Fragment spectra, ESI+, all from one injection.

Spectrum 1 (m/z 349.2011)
peak(349.201, 100) [precursor]
peak(313.179, 97) [C20H25O3+]
peak(295.172, 44) [C20H23O2+]
peak(267.177, 32) [C19H23O+]
peak(301.181, 23) [C19H25O3+]
peak(347.181, 22)
peak(285.185, 21) [C19H25O2+]
peak(347.218, 18)
peak(182.079, 15)
peak(273.148, 15) [C17H21O3+]
Result: Ion formula C20H29O5+; adduct and structure open. Elutes at 170 s.

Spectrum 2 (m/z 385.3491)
peak(385.347, 100) [precursor]
peak(367.337, 75) [C27H43+]
peak(368.339, 36)
peak(159.120, 16)
peak(383.329, 11)
peak(219.212, 11) [C16H27+]
peak(161.134, 10) [C12H17+]
peak(187.149, 9) [C14H19+]
peak(199.149, 8) [C15H19+]
peak(325.288, 7) [C24H37+]
Result: Ion formula C27H45O+; adduct and structure open. Likely class: Steroids and steroid derivatives. Elutes at 558 s.
Ranked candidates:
7alpha-Hydroxycholesterol, CC(C)CCCC(C)C1CCC2C3C(O)C=C4CC(O)CCC4(C)C3CCC12C as [M+H-H2O]+: 0.07
Vitamin D3, C=C1CCC(O)CC1=CC=C1CCCC2(C)C1CCC2C(C)CCCC(C)C as [M+H]+: 0.04
not listed: 0.89

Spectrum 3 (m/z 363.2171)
peak(363.216, 100) [precursor]
peak(313.178, 93) [C20H25O3+]
peak(295.169, 41) [C20H23O2+]
peak(285.186, 38) [C19H25O2+]
peak(301.179, 32) [C19H25O3+]
peak(314.181, 26)
peak(331.188, 19) [C20H27O4+]
peak(267.174, 19) [C19H23O+]
peak(361.236, 18)
peak(361.160, 16)
Result: Ion formula C21H31O5+; adduct and structure open. Elutes at 187 s.
Ranked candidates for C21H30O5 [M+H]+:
Kamebacetal A, C=C1C(=O)C23C4CC5C(C)(C)CCC(O)C5(C(OC)O4)C2CCC1C3O: 0.13
COC1OC(=O)C=C1CCC1(C)C(C)CCC2(C)C(C(=O)O)=CCCC21: 0.08
C=C1C(=O)C23C4CC5C(C)(CO)CCCC5(C(OC)O4)C2CCC1C3O: 0.04
not listed: 0.75

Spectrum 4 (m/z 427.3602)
peak(427.357, 100) [precursor]
peak(191.106, 24) [C12H15O2+]
peak(173.098, 19) [C12H13O+]
peak(409.346, 15) [C29H45O+]
peak(175.110, 10) [C12H15O+]
peak(410.345, 5)
peak(215.142, 4) [C15H19O+]
peak(192.107, 4)
peak(226.954, 3)
peak(145.100, 3) [C11H13+]
Result: Ion C29H47O2+, likely [M+H]+ of C29H46O2; structure open. Likely class: Steroids and steroid derivatives. Elutes at 583 s.
Ranked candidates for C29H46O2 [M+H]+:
CCC(CCC(C)C1CCC2C3=C(CCC21C)C1(C)CCC(O)CC1=CC3=O)C(C)C: 0.31
not listed: 0.69

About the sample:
Organism: Cyanobacteria
Instrument: maXis
Preparation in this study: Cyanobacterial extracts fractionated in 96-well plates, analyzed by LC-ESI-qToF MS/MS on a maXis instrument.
Method: LC-ESI-qToF MS/MS, maXis
Title: Cyanobacteria
